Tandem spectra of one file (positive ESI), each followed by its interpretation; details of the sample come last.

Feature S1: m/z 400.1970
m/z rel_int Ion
259.1332 28 C16H19O3+
301.1441 38 C18H21O4+ (loss of CH9NO4)
305.1387 36 C17H21O5+ (loss of C2H9NO3)
319.1547 59 C18H23O5+ (loss of CH7NO3)
333.1342 26 C18H21O6+ (loss of CH9NO2)
337.1649 31 C18H25O6+ (loss of CH5NO2)
347.1496 58 C19H23O6+ (loss of 2 H2O + NH3)
351.1444 31 C18H23O7+ (loss of CH7NO)
365.1600 100 C19H25O7+ (loss of H2O + NH3)
383.1699 45 C19H27O8+ (loss of NH3)
ID: Ion C19H30NO8+, likely [M+NH4]+ of C19H26O8; structure open. RT 6.1 min.

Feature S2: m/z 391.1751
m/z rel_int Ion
149.0235 98 C8H5O3+
267.1383 11 C18H19O2+
281.1533 12 C19H21O2+
285.1490 11 C18H21O3+
309.1490 11 C20H21O3+ (loss of CH6O4)
327.1599 18 C20H23O4+ (loss of CH2O2 + H2O)
345.1707 17 C20H25O5+ (loss of CH2O2)
355.1542 14 C21H23O5+ (loss of 2 H2O)
373.1652 26 C21H25O6+ (loss of H2O)
391.1744 100 precursor
ID: Ion C21H27O7+, likely [M+H]+ of C21H26O7; structure open. RT 6.1 min.
Chance of each structure for C21H26O7 [M+H]+: 0.24 Salvinorin B, COC(=O)C1CC(O)C(=O)C2C1(C)CCC1C(=O)OC(c3ccoc3)CC12C | 0.10 C=C1CC23CC1(O)CCC2C12C=COC(O1)C(C)(C(=O)OC)C2C3C(=O)OC | 0.06 CCOC(=O)C1CC(O)CC2C1C1CC3(OC(c4ccoc4)CC23C)C(=O)O1 | 0.60 other

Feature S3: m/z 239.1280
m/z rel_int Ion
85.0285 91 C4H5O2+
95.0855 43 C7H11+
107.0855 44 C8H11+
125.0961 100 C8H13O+
137.0961 84 C9H13O+
139.0753 42 C8H11O2+
161.0962 40 C11H13O+ (loss of C2H6O3)
179.1067 61 C11H15O2+ (loss of C2H4O2)
221.1174 63 C13H17O3+ (loss of H2O)
239.1278 56 precursor
ID: Ion formula C13H19O4+; adduct and structure open. RT 6.2 min.

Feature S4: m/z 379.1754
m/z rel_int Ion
255.1381 17 C17H19O2+
269.1534 14 C18H21O2+
287.1640 14 C18H23O3+ (loss of C2H4O4)
297.1484 16 C19H21O3+ (loss of CH6O4)
301.1436 15 C18H21O4+ (loss of C2H6O3)
315.1591 29 C19H23O4+ (loss of CH2O2 + H2O)
333.1700 20 C19H25O5+ (loss of CH2O2)
343.1541 23 C20H23O5+ (loss of 2 H2O)
361.1649 34 C20H25O6+ (loss of H2O)
379.1737 100 precursor
ID: Ion C20H27O7+, likely [M+H]+ of C20H26O7; structure open. RT 6.2 min.

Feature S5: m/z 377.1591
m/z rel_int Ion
129.0548 12 C6H9O3+
167.1432 9 C11H19O+
267.1377 9 C18H19O2+
285.1490 9 C18H21O3+ (loss of C2H4O4)
313.1434 13 C19H21O4+ (loss of CH2O2 + H2O)
331.1543 15 C19H23O5+ (loss of CH2O2)
341.1397 9
359.1488 24 C20H23O6+ (loss of H2O)
359.1870 12
377.1577 100 precursor
ID: Ion formula C20H25O7+; adduct and structure open. RT 6.2 min.

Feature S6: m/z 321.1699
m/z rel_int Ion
159.1169 16 C12H15+
215.1075 16 C14H15O2+
229.1230 17 C15H17O2+ (loss of C3H8O3)
243.1380 18 C16H19O2+ (loss of C2H6O3)
257.1539 34 C17H21O2+ (loss of CH2O2 + H2O)
261.1489 17 C16H21O3+ (loss of C2H4O2)
275.1644 23 C17H23O3+ (loss of CH2O2)
285.1486 22 C18H21O3+ (loss of 2 H2O)
303.1593 49 C18H23O4+ (loss of H2O)
321.1688 100 precursor
ID: Ion C18H25O5+, likely [M+H]+ of C18H24O5; structure open. RT 6.2 min.

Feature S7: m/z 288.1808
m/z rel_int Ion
89.0598 47 C4H9O2+
93.0700 20 C7H9+
121.0648 100 C8H9O+
133.0860 19 C6H13O3+
165.0911 47
176.1070 10 C11H14NO+
193.0860 9 C11H13O3+ (loss of C3H13NO2)
209.1172 10 C12H17O3+ (loss of C2H9NO2)
253.1437 11 C14H21O4+ (loss of H2O + NH3)
271.1542 48 C14H23O5+ (loss of NH3)
ID: Ion formula C14H26NO5+; adduct and structure open. Likely class: Phenol ethers. RT 6.2 min.

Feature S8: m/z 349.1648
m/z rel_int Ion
222.1367 14
243.1377 18 C16H19O2+
257.1539 21 C17H21O2+ (loss of C2H4O4)
271.1330 16 C17H19O3+ (loss of C2H6O3)
285.1487 32 C18H21O3+ (loss of CH2O2 + H2O)
303.1593 28 C18H23O4+ (loss of CH2O2)
313.1436 26 C19H21O4+ (loss of 2 H2O)
331.1540 37 C19H23O5+ (loss of H2O)
331.1911 18
349.1637 100 precursor
ID: Ion formula C19H25O6+; adduct and structure open. RT 6.3 min.

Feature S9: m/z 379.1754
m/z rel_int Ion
255.1389 17 C17H19O2+
269.1535 17 C18H21O2+
283.1330 12 C18H19O3+ (loss of C2H8O4)
297.1487 20 C19H21O3+ (loss of CH6O4)
301.1437 14 C18H21O4+ (loss of C2H6O3)
315.1593 30 C19H23O4+ (loss of CH2O2 + H2O)
333.1698 20 C19H25O5+ (loss of CH2O2)
343.1544 26 C20H23O5+ (loss of 2 H2O)
361.1647 34 C20H25O6+ (loss of H2O)
379.1737 100 precursor
ID: Ion C20H27O7+, likely [M+H]+ of C20H26O7; structure open. RT 6.3 min.

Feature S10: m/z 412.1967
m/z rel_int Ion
271.1331 30 C17H19O3+
285.1490 30 C18H21O3+
313.1436 30 C19H21O4+ (loss of CH9NO4)
317.1388 29 C18H21O5+ (loss of C2H9NO3)
331.1542 50 C19H23O5+ (loss of CH7NO3)
345.1338 25 C19H21O6+ (loss of CH9NO2)
349.1651 43 C19H25O6+ (loss of CH5NO2)
359.1486 51 C20H23O6+ (loss of 2 H2O + NH3)
377.1595 100 C20H25O7+ (loss of H2O + NH3)
395.1702 66 C20H27O8+ (loss of NH3)
ID: Ion C20H30NO8+, likely [M+NH4]+ of C20H26O8; structure open. RT 6.3 min.

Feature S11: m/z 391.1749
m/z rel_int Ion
149.0234 86 C8H5O3+
157.1013 9 C12H13+
281.1537 9 C19H21O2+
299.1637 9 C19H23O3+ (loss of C2H4O4)
309.1485 10 C20H21O3+ (loss of CH6O4)
327.1591 17 C20H23O4+ (loss of CH2O2 + H2O)
345.1702 11 C20H25O5+ (loss of CH2O2)
355.1537 11 C21H23O5+ (loss of 2 H2O)
373.1649 21 C21H25O6+ (loss of H2O)
391.1740 100 precursor
ID: Ion C21H27O7+, likely [M+H]+ of C21H26O7; structure open. RT 6.3 min.

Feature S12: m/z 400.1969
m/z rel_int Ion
259.1333 29 C16H19O3+
273.1486 29 C17H21O3+
301.1434 32 C18H21O4+ (loss of CH9NO4)
305.1382 31 C17H21O5+ (loss of C2H9NO3)
319.1540 53 C18H23O5+ (loss of CH7NO3)
337.1647 43 C18H25O6+ (loss of CH5NO2)
347.1490 46 C19H23O6+ (loss of 2 H2O + NH3)
351.1439 34 C18H23O7+ (loss of CH7NO)
365.1594 100 C19H25O7+ (loss of H2O + NH3)
383.1698 44 C19H27O8+ (loss of NH3)
ID: Ion C19H30NO8+, likely [M+NH4]+ of C19H26O8; structure open. RT 6.3 min.

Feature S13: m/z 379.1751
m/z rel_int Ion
269.1535 7 C18H21O2+
273.1482 7 C17H21O3+
283.1062 7
297.1484 10 C19H21O3+ (loss of CH6O4)
301.1438 6 C18H21O4+ (loss of C2H6O3)
315.1592 11 C19H23O4+ (loss of CH2O2 + H2O)
333.1689 9 C19H25O5+ (loss of CH2O2)
343.1541 11 C20H23O5+ (loss of 2 H2O)
361.1643 18 C20H25O6+ (loss of H2O)
379.1733 100 precursor
ID: Ion formula C20H27O7+; adduct and structure open. RT 6.4 min.

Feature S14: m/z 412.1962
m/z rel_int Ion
285.1484 29 C18H21O3+
303.1588 29 C18H23O4+
313.1430 28 C19H21O4+ (loss of CH9NO4)
317.1384 33 C18H21O5+ (loss of C2H9NO3)
331.1538 65 C19H23O5+ (loss of CH7NO3)
349.1646 49 C19H25O6+ (loss of CH5NO2)
359.1483 52 C20H23O6+ (loss of 2 H2O + NH3)
359.1863 29
377.1590 100 C20H25O7+ (loss of H2O + NH3)
395.1694 54 C20H27O8+ (loss of NH3)
ID: Ion C20H30NO8+, likely [M+NH4]+ of C20H26O8; structure open. RT 6.4 min.

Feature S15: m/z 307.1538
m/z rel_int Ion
173.0960 16 C12H13O+
187.1119 16 C13H15O+
201.1274 16 C14H17O+
243.1384 22 C16H19O2+ (loss of CH2O2 + H2O)
247.1322 15 C15H19O3+ (loss of C2H4O2)
261.1486 24 C16H21O3+ (loss of CH2O2)
271.1330 15 C17H19O3+ (loss of 2 H2O)
289.1436 35 C17H21O4+ (loss of H2O)
289.1793 16
307.1529 100 precursor
ID: Ion formula C17H23O5+; adduct and structure open. RT 6.4 min.

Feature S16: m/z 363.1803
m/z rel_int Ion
257.1537 11 C17H21O2+
271.1678 10
281.1537 11 C19H21O2+ (loss of CH6O4)
299.1643 21 C19H23O3+ (loss of CH2O2 + H2O)
303.1596 11 C18H23O4+ (loss of C2H4O2)
317.1750 14 C19H25O4+ (loss of CH2O2)
327.1594 15 C20H23O4+ (loss of 2 H2O)
345.1328 12
345.1699 27 C20H25O5+ (loss of H2O)
363.1808 100 precursor
ID: Ion formula C20H27O6+; adduct and structure open. RT 6.5 min.

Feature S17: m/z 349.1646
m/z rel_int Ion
229.1227 14 C15H17O2+
243.1378 16 C16H19O2+
257.1538 18 C17H21O2+ (loss of C2H4O4)
271.1334 14 C17H19O3+ (loss of C2H6O3)
285.1488 25 C18H21O3+ (loss of CH2O2 + H2O)
299.1011 16
303.1591 26 C18H23O4+ (loss of CH2O2)
313.1430 22 C19H21O4+ (loss of 2 H2O)
331.1539 40 C19H23O5+ (loss of H2O)
349.1637 100 precursor
ID: Ion formula C19H25O6+; adduct and structure open. RT 6.5 min.

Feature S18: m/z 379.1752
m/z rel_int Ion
255.1381 13 C17H19O2+
269.1538 15 C18H21O2+
273.1486 14 C17H21O3+
297.1491 21 C19H21O3+ (loss of CH6O4)
301.1439 17 C18H21O4+ (loss of C2H6O3)
315.1596 27 C19H23O4+ (loss of CH2O2 + H2O)
333.1702 17 C19H25O5+ (loss of CH2O2)
343.1542 25 C20H23O5+ (loss of 2 H2O)
361.1647 33 C20H25O6+ (loss of H2O)
379.1737 100 precursor
ID: Ion formula C20H27O7+; adduct and structure open. RT 6.5 min.

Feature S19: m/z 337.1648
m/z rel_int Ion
145.1013 11 C11H13+
231.1379 12 C15H19O2+
245.1543 13 C16H21O2+ (loss of C2H4O4)
259.1336 11 C16H19O3+ (loss of C2H6O3)
273.1487 24 C17H21O3+ (loss of CH2O2 + H2O)
277.1437 11 C16H21O4+ (loss of C2H4O2)
291.1595 17 C17H23O4+ (loss of CH2O2)
301.1435 16 C18H21O4+ (loss of 2 H2O)
319.1541 26 C18H23O5+ (loss of H2O)
337.1634 100 precursor
ID: Ion C18H25O6+, likely [M+H]+ of C18H24O6; structure open. RT 6.5 min.

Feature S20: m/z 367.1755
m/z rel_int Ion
135.0804 33 C9H11O+
243.1387 33 C16H19O2+
271.1685 38 C18H23O2+ (loss of CH4O5)
285.1488 41 C18H21O3+ (loss of CH6O4)
289.1439 30 C17H21O4+ (loss of C2H6O3)
303.1595 51 C18H23O4+ (loss of CH2O2 + H2O)
331.1544 40 C19H23O5+ (loss of 2 H2O)
335.1665 46
349.1647 55 C19H25O6+ (loss of H2O)
367.1735 100 precursor
ID: Ion C19H27O7+, likely [M+H]+ of C19H26O7; structure open. RT 6.5 min.

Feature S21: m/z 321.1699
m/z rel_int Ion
157.1014 15 C12H13+
159.1169 17 C12H15+
215.1073 15 C14H15O2+
243.1382 17 C16H19O2+ (loss of C2H6O3)
257.1538 36 C17H21O2+ (loss of CH2O2 + H2O)
275.1642 38 C17H23O3+ (loss of CH2O2)
285.1484 25 C18H21O3+ (loss of 2 H2O)
303.1227 17
303.1591 48 C18H23O4+ (loss of H2O)
321.1689 100 precursor
ID: Ion formula C18H25O5+; adduct and structure open. RT 6.5 min.

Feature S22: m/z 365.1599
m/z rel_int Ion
171.0995 16
235.0717 25
301.1437 19 C18H21O4+ (loss of CH2O2 + H2O)
301.1796 16
305.1382 15 C17H21O5+ (loss of C2H4O2)
319.1540 15 C18H23O5+ (loss of CH2O2)
329.1747 17
347.1481 25 C19H23O6+ (loss of H2O)
347.1868 21
365.1586 100 precursor
ID: Ion C19H25O7+, likely [M+H]+ of C19H24O7; structure open. RT 6.5 min.

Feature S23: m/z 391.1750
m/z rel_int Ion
149.0235 83 C8H5O3+
167.0339 8 C8H7O4+
267.1384 10 C18H19O2+
285.1490 9 C18H21O3+
313.1439 9 C19H21O4+ (loss of C2H6O3)
327.1593 13 C20H23O4+ (loss of CH2O2 + H2O)
345.1698 11 C20H25O5+ (loss of CH2O2)
355.1536 10 C21H23O5+ (loss of 2 H2O)
373.1650 19 C21H25O6+ (loss of H2O)
391.1736 100 precursor
ID: Ion formula C21H27O7+; adduct and structure open. RT 6.6 min.

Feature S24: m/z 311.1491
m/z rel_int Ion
83.0494 17 C5H7O+
187.1119 25 C13H15O+
191.1068 19 C12H15O2+
205.1225 45 C13H17O2+
215.1070 22 C14H15O2+ (loss of C2H8O4)
233.1175 82 C14H17O3+ (loss of C2H6O3)
247.1329 18 C15H19O3+ (loss of CH2O2 + H2O)
265.1436 100 C15H21O4+ (loss of CH2O2)
293.1382 16 C16H21O5+ (loss of H2O)
311.1481 38 precursor
ID: Ion C16H23O6+, likely [M+H]+ of C16H22O6; structure open. RT 6.6 min.

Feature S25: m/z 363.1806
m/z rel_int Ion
257.1544 13 C17H21O2+
271.1687 13 C18H23O2+ (loss of C2H4O4)
281.1536 13 C19H21O2+ (loss of CH6O4)
285.1486 13 C18H21O3+ (loss of C2H6O3)
299.1646 23 C19H23O3+ (loss of CH2O2 + H2O)
317.1751 20 C19H25O4+ (loss of CH2O2)
327.1596 20 C20H23O4+ (loss of 2 H2O)
345.1327 14
345.1702 39 C20H25O5+ (loss of H2O)
363.1795 100 precursor
ID: Ion formula C20H27O6+; adduct and structure open. RT 6.6 min.

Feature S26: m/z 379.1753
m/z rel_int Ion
121.0649 17 C8H9O+
273.1485 17 C17H21O3+
297.1486 26 C19H21O3+ (loss of CH6O4)
301.1439 18 C18H21O4+ (loss of C2H6O3)
315.1591 31 C19H23O4+ (loss of CH2O2 + H2O)
319.1540 17 C18H23O5+ (loss of C2H4O2)
333.1698 20 C19H25O5+ (loss of CH2O2)
343.1539 21 C20H23O5+ (loss of 2 H2O)
361.1647 39 C20H25O6+ (loss of H2O)
379.1732 100 precursor
ID: Ion formula C20H27O7+; adduct and structure open. RT 6.6 min.

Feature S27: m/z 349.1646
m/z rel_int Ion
81.0702 11 C6H9+
157.1014 11 C12H13+
243.1380 15 C16H19O2+
257.1540 16 C17H21O2+ (loss of C2H4O4)
285.1486 24 C18H21O3+ (loss of CH2O2 + H2O)
303.1590 23 C18H23O4+ (loss of CH2O2)
313.1436 17 C19H21O4+ (loss of 2 H2O)
331.1540 27 C19H23O5+ (loss of H2O)
331.1910 14
349.1632 100 precursor
ID: Ion C19H25O6+, likely [M+H]+ of C19H24O6; structure open. RT 6.6 min.

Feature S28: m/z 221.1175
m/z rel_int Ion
83.0494 12 C5H7O+
85.0286 32 C4H5O2+
137.0962 22 C9H13O+ (loss of C4H4O2)
161.0963 100 C11H13O+ (loss of C2H4O2)
163.0754 13 C10H11O2+ (loss of C3H6O)
165.0548 49 C9H9O3+ (loss of C4H8)
180.0965 36
189.0547 15
203.1067 50 C13H15O2+ (loss of H2O)
221.1170 26 precursor
ID: Ion formula C13H17O3+; adduct and structure open. RT 6.6 min.

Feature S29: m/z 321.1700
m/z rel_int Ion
119.0857 18 C9H11+
145.1014 18 C11H13+
171.1170 21 C13H15+
187.1119 16 C13H15O+
243.1384 18 C16H19O2+ (loss of C2H6O3)
257.1539 33 C17H21O2+ (loss of CH2O2 + H2O)
275.1644 25 C17H23O3+ (loss of CH2O2)
285.1488 23 C18H21O3+ (loss of 2 H2O)
303.1594 52 C18H23O4+ (loss of H2O)
321.1691 100 precursor
ID: Ion formula C18H25O5+; adduct and structure open. RT 6.7 min.

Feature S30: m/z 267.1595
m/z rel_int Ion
93.0700 29 C7H9+
109.1013 55 C8H13+
111.0442 100 C6H7O2+
145.1012 30 C11H13+
173.0963 51 C12H13O+ (loss of C3H10O3)
189.1276 27 C13H17O+ (loss of C2H6O3)
191.1068 43 C12H15O2+ (loss of C3H8O2)
207.1381 37 C13H19O2+ (loss of C2H4O2)
209.1174 90 C12H17O3+ (loss of C3H6O)
249.1488 35 C15H21O3+ (loss of H2O)
ID: Ion formula C15H23O4+; adduct and structure open. RT 6.7 min.

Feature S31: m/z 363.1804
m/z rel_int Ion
257.1537 13 C17H21O2+
271.1693 15 C18H23O2+ (loss of C2H4O4)
285.1485 13 C18H21O3+ (loss of C2H6O3)
299.1644 27 C19H23O3+ (loss of CH2O2 + H2O)
303.1595 12 C18H23O4+ (loss of C2H4O2)
317.1749 19 C19H25O4+ (loss of CH2O2)
327.1593 21 C20H23O4+ (loss of 2 H2O)
345.1323 14
345.1698 39 C20H25O5+ (loss of H2O)
363.1791 100 precursor
ID: Ion C20H27O6+, likely [M+H]+ of C20H26O6; structure open. RT 6.7 min.

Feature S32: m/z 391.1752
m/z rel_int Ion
149.0235 79 C8H5O3+
283.1690 18 C19H23O2+
313.1433 9 C19H21O4+ (loss of C2H6O3)
327.1595 12 C20H23O4+ (loss of CH2O2 + H2O)
345.1704 9 C20H25O5+ (loss of CH2O2)
355.1510 8
355.1941 8
373.1631 20
373.2090 8
391.1734 100 precursor
ID: Ion C21H27O7+, likely [M+H]+ of C21H26O7; structure open. RT 6.7 min.

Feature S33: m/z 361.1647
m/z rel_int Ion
133.1012 5 C10H13+
171.1172 5 C13H15+
255.1379 8 C17H19O2+
269.1538 7 C18H21O2+ (loss of C2H4O4)
297.1488 9 C19H21O3+ (loss of CH2O2 + H2O)
315.1590 12 C19H23O4+ (loss of CH2O2)
325.1440 7 C20H21O4+ (loss of 2 H2O)
343.1538 19 C20H23O5+ (loss of H2O)
343.1921 7
361.1628 100 precursor
ID: Ion formula C20H25O6+; adduct and structure open. RT 6.7 min.

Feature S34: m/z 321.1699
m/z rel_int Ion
159.1170 10 C12H15+
201.1272 10 C14H17O+
243.1378 14 C16H19O2+ (loss of C2H6O3)
257.1537 19 C17H21O2+ (loss of CH2O2 + H2O)
261.1487 11 C16H21O3+ (loss of C2H4O2)
275.1645 16 C17H23O3+ (loss of CH2O2)
285.1484 13 C18H21O3+ (loss of 2 H2O)
303.1234 10
303.1590 26 C18H23O4+ (loss of H2O)
321.1682 100 precursor
ID: Ion formula C18H25O5+; adduct and structure open. RT 6.8 min.

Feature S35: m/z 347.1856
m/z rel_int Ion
173.1326 25 C13H17+
201.1275 36 C14H17O+
229.1226 29 C15H17O2+
241.1591 24 C17H21O+
269.1537 28 C18H21O2+ (loss of C2H6O3)
283.1693 26 C19H23O2+ (loss of CH2O2 + H2O)
287.1644 22 C18H23O3+ (loss of C2H4O2)
311.1644 27 C20H23O3+ (loss of 2 H2O)
329.1753 46 C20H25O4+ (loss of H2O)
347.1843 100 precursor
ID: Ion formula C20H27O5+; adduct and structure open. RT 6.8 min.

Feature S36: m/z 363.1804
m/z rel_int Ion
95.0857 11 C7H11+
257.1543 11 C17H21O2+
271.1696 15 C18H23O2+ (loss of C2H4O4)
281.1536 12 C19H21O2+ (loss of CH6O4)
285.1485 15 C18H21O3+ (loss of C2H6O3)
299.1645 22 C19H23O3+ (loss of CH2O2 + H2O)
317.1752 22 C19H25O4+ (loss of CH2O2)
327.1598 16 C20H23O4+ (loss of 2 H2O)
345.1700 40 C20H25O5+ (loss of H2O)
363.1792 100 precursor
ID: Ion C20H27O6+, likely [M+H]+ of C20H26O6; structure open. RT 6.8 min.

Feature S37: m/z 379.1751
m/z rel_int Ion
133.1013 18 C10H13+
255.1393 17
269.1538 18 C18H21O2+
297.1483 17 C19H21O3+ (loss of CH6O4)
301.1440 20 C18H21O4+ (loss of C2H6O3)
315.1595 32 C19H23O4+ (loss of CH2O2 + H2O)
333.1696 22 C19H25O5+ (loss of CH2O2)
343.1538 27 C20H23O5+ (loss of 2 H2O)
361.1643 43 C20H25O6+ (loss of H2O)
379.1735 100 precursor
ID: Ion C20H27O7+, likely [M+H]+ of C20H26O7; structure open. RT 6.8 min.

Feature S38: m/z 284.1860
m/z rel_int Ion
109.1013 26 C8H13+
111.0442 44 C6H7O2+
173.0962 23 C12H13O+
181.1224 19 C11H17O2+
189.1276 15 C13H17O+ (loss of C2H9NO3)
191.1068 29 C12H15O2+ (loss of C3H11NO2)
207.1382 27 C13H19O2+ (loss of C2H7NO2)
209.1174 100 C12H17O3+ (loss of C3H9NO)
249.1488 31 C15H21O3+ (loss of H2O + NH3)
267.1593 50 C15H23O4+ (loss of NH3)
ID: Ion C15H26NO4+, likely [M+NH4]+ of C15H22O4; structure open. RT 6.8 min.

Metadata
Source given for the study: environmental samples
MS platform: Q Exactive
Material: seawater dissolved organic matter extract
Time: initial
Extract: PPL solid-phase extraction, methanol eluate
Setting: dark incubation experiment
Title: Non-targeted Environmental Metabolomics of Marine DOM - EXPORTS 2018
